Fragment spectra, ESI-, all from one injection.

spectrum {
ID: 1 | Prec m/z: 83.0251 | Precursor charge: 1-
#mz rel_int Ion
40.0067 6
40.0193 8 C2H2N- (loss of HNCO)
41.0146 44
41.9986 12 CNO- (loss of C2H3N)
65.0900 2
68.0017 6 C2N2O-•
83.0252 100 C3H3N2O- (precursor)
}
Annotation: C3H3N2O-; most likely C3H4N2O as [M-H]-. No structure assigned. (p = 0.98). Observed at 9 s. Energy setting: 77.
Possible structures for C3H4N2O [M-H]- (probability): 25% N-cyanoacetamide, CC(=O)NC#N | 75% other

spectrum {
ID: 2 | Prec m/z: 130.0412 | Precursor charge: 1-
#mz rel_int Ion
41.0147 4
44.0365 4
64.0069 4 C3N2-•
65.0146 19 C3HN2- (loss of C4H3N)
89.0149 6
130.0413 100 C7H4N3- (precursor)
}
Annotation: Composition C7H4N3-; not identified further. (p = 1.00). Observed at 7 s. Energy setting: 77.

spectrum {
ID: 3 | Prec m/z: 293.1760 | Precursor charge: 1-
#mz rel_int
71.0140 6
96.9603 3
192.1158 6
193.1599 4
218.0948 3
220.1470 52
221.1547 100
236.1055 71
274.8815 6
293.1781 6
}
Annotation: Not annotated. Observed at 6 s. Energy setting: 77.

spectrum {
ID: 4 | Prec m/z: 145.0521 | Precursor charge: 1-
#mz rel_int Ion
64.0195 5 C4H2N- (loss of C3H3N3)
65.0148 7 C3HN2- (loss of C4H4N2)
77.0146 7 C4HN2- (loss of C3H4N2)
117.1116 4
118.0413 100 C6H4N3- (loss of HCN)
145.0517 41 C7H5N4- (precursor)
}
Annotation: C7H5N4-; most likely C7H6N4 as [M-H]-. No structure assigned. (p = 0.99). Observed at 7 s. Energy setting: 77.

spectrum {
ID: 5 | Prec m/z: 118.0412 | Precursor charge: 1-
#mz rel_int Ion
50.0037 44 C3N- (loss of C3H4N2)
52.0195 28 C3H2N- (loss of C3H2N2)
64.0195 91 C4H2N- (loss of C2H2N2)
65.0147 45 C3HN2- (loss of C3H3N)
66.0376 21
71.9100 21
77.0149 27 C4HN2- (loss of C2H3N)
91.0306 71 C5H3N2- (loss of HCN)
100.9260 32
118.0415 100 C6H4N3- (precursor)
}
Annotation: Composition C6H4N3-; not identified further. (p = 1.00). Observed at 9 s. Energy setting: 77.

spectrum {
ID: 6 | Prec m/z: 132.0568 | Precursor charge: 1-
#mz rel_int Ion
40.0194 39 C2H2N- (loss of C5H4N2)
50.0037 36 C3N- (loss of C4H6N2)
56.9822 13
64.0069 17 C3N2-•
64.0194 15 C4H2N- (loss of C3H4N2)
65.0146 76 C3HN2- (loss of C4H5N)
67.0301 72 C3H3N2- (loss of C4H3N)
91.0304 77 C5H3N2- (loss of C2H3N)
105.0460 23 C6H5N2- (loss of HCN)
132.0570 100 C7H6N3- (precursor)
}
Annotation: Composition C7H6N3-; not identified further. (p = 1.00). Observed at 10 s. Energy setting: 77.

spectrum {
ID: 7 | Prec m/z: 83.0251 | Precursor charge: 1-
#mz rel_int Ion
40.0067 6
40.0193 5 C2H2N- (loss of HNCO)
41.0146 29
41.9986 8 CNO- (loss of C2H3N)
68.0018 3
83.0252 100 C3H3N2O- (precursor)
}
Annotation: C3H3N2O-; most likely C3H4N2O as [M-H]-. No structure assigned. (p = 0.98). Observed at 13 s. Energy setting: 77.
Possible structures for C3H4N2O [M-H]- (probability): 25% N-cyanoacetamide, CC(=O)NC#N | 75% other

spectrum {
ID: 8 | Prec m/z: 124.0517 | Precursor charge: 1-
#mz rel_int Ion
41.0145 100
41.9985 13 CNO- (loss of C4H6N2)
82.0300 35 C4H4NO- (loss of CH2N2)
82.0410 82 C3H4N3- (loss of C2H2O)
124.0514 63 C5H6N3O- (precursor)
}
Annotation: Composition C5H6N3O-; not identified further. (p = 1.00). Observed at 7 s. Energy setting: 77.

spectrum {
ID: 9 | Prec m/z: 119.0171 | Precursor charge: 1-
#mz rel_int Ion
59.9674 10
60.9754 15 CHOS- (loss of C3H6O)
76.9702 64 CHO2S- (loss of C3H6)
92.0258 3
94.9807 4
101.0064 8 C4H5OS- (loss of H2O)
119.0170 100 C4H7O2S- (precursor)
}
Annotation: Tentative composition C4H7O2S-. Class: Sulfonyls. (p = 0.51). Observed at 12 s. Energy setting: 77.

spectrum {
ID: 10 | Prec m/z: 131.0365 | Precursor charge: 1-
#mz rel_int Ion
65.0147 35 C3HN2- (loss of C3H2N2)
89.0148 40
90.0103 11 C4N3- (loss of C2H3N)
100.1345 8
131.0362 100 C6H3N4- (precursor)
}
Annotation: Composition C6H3N4-; not identified further. Class: Organonitrogen compounds. (p = 0.97). Observed at 9 s. Energy setting: 77.

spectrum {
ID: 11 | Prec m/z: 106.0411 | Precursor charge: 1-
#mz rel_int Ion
41.0146 44
64.0068 1
64.0194 6 C4H2N- (loss of CH2N2)
65.0146 7 C3HN2- (loss of C2H3N)
106.0412 100 C5H4N3- (precursor)
}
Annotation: C5H4N3-; most likely C5H5N3 as [M-H]-. No structure assigned. (p = 0.90). Observed at 11 s. Energy setting: 77.
Possible structures for C5H5N3 [M-H]- (probability): 11% 5-ethynyl-1H-imidazol-2-amine, C#Cc1cnc(N)[nH]1 | 4% CC(CC#N)=NC#N (in silico) | 85% other

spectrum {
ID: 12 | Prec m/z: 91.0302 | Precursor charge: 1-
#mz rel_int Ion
40.0194 5
50.0037 29 C3N- (loss of C2H3N)
64.0068 7 C3N2-•
64.0193 14 C4H2N- (loss of HCN)
91.0303 100 C5H3N2- (precursor)
}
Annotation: C5H3N2-; most likely C5H4N2 as [M-H]-. No structure assigned. (p = 0.98). Observed at 6 s. Energy setting: 77.
Possible structures for C5H4N2 [M-H]- (probability): 8% Pyrrole-2-carbonitrile, N#Cc1ccc[nH]1 | 6% 1H-pyrrole-3-carbonitrile, N#Cc1cc[nH]c1 | 86% other

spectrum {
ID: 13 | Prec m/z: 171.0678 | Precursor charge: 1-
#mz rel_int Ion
42.0553 17
65.0147 64 C3HN2-
89.0150 26
105.0459 37 C6H5N2- (loss of C3H2N2)
130.0422 28
144.0571 40 C8H6N3- (loss of HCN)
171.0675 100 C9H7N4- (precursor)
}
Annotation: Composition C9H7N4-; not identified further. (p = 1.00). Observed at 7 s. Energy setting: 77.

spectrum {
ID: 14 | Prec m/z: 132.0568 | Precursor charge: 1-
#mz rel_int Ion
40.0193 20 C2H2N- (loss of C5H4N2)
50.0037 34 C3N- (loss of C4H6N2)
64.0195 20 C4H2N- (loss of C3H4N2)
65.0148 30 C3HN2- (loss of C4H5N)
67.0301 75 C3H3N2- (loss of C4H3N)
81.0460 20
91.0304 73 C5H3N2- (loss of C2H3N)
105.0458 28 C6H5N2- (loss of HCN)
132.0567 100 C7H6N3- (precursor)
}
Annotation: Composition C7H6N3-; not identified further. (p = 1.00). Observed at 7 s. Energy setting: 77.

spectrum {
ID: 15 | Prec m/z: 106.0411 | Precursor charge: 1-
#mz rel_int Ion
41.0146 46
64.0193 9 C4H2N- (loss of CH2N2)
65.0147 10 C3HN2- (loss of C2H3N)
106.0413 100 C5H4N3- (precursor)
}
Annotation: C5H4N3-; most likely C5H5N3 as [M-H]-. No structure assigned. (p = 0.90). Observed at 8 s. Energy setting: 77.
Possible structures for C5H5N3 [M-H]- (probability): 11% 5-ethynyl-1H-imidazol-2-amine, C#Cc1cnc(N)[nH]1 | 4% CC(CC#N)=NC#N (in silico) | 85% other

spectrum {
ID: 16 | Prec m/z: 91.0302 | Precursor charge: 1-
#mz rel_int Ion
40.0193 13
50.0038 41 C3N- (loss of C2H3N)
64.0194 9 C4H2N- (loss of HCN)
91.0303 100 C5H3N2- (precursor)
}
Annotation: Composition C5H3N2-; not identified further. (p = 1.00). Observed at 10 s. Energy setting: 77.

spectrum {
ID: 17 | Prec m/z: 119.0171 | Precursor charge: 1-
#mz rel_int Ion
43.9578 3
54.0269 3
59.9674 9
60.9751 15 CHOS- (loss of C3H6O)
76.9702 65 CHO2S- (loss of C3H6)
91.0483 3
94.9806 4
101.0067 7 C4H5OS- (loss of H2O)
119.0170 100 C4H7O2S- (precursor)
}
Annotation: Tentative composition C4H7O2S-. Class: Sulfonyls. (p = 0.51). Observed at 8 s. Energy setting: 77.

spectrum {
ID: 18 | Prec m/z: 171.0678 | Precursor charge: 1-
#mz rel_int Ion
65.0148 68 C3HN2-
129.0465 36 C8H5N2- (loss of CH2N2)
144.0571 86 C8H6N3- (loss of HCN)
171.0682 100 C9H7N4- (precursor)
}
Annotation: C9H7N4-; most likely C9H8N4 as [M-H]-. No structure assigned. (p = 0.97). Observed at 12 s. Energy setting: 77.

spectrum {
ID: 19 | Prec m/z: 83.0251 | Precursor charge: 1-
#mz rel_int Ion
40.0067 4
40.0193 8 C2H2N- (loss of HNCO)
41.0146 38
41.9986 11 CNO- (loss of C2H3N)
65.0147 2 C3HN2- (loss of H2O)
67.0733 1
68.0017 8 C2N2O-•
83.0252 100 C3H3N2O- (precursor)
}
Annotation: Composition C3H3N2O-; not identified further. (p = 1.00). Observed at 6 s. Energy setting: 77.

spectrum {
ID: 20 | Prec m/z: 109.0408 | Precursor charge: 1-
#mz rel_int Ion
40.0193 5 C2H2N- (loss of C3H3NO)
41.9986 9 CNO- (loss of C4H5N)
50.0037 13 C3N- (loss of C2H5NO)
58.0298 14
65.0147 6 C3HN2- (loss of C2H4O)
67.0302 100 C3H3N2- (loss of C2H2O)
68.0144 4 C3H2NO- (loss of C2H3N)
77.9275 3
82.0300 21 C4H4NO- (loss of HCN)
109.0409 48 C5H5N2O- (precursor)
}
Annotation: C5H5N2O-; most likely C5H6N2O as [M-H]-. No structure assigned. (p = 0.99). Observed at 10 s. Energy setting: 77.
Possible structures for C5H6N2O [M-H]- (probability): 30% N-[(Z)-2-cyanoethenyl]acetamide, CC(=O)NC=CC#N | 8% N-(1-cyanoethenyl)acetamide, C=C(C#N)NC(C)=O | 62% other

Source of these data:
Organism: Escherichia coli
Acquired on: Thermo Orbitrap Exploris 240
Material: bacterial cell pellet
Strain: clinical isolate
Time: 2 h
Treatment: untreated growth control
Run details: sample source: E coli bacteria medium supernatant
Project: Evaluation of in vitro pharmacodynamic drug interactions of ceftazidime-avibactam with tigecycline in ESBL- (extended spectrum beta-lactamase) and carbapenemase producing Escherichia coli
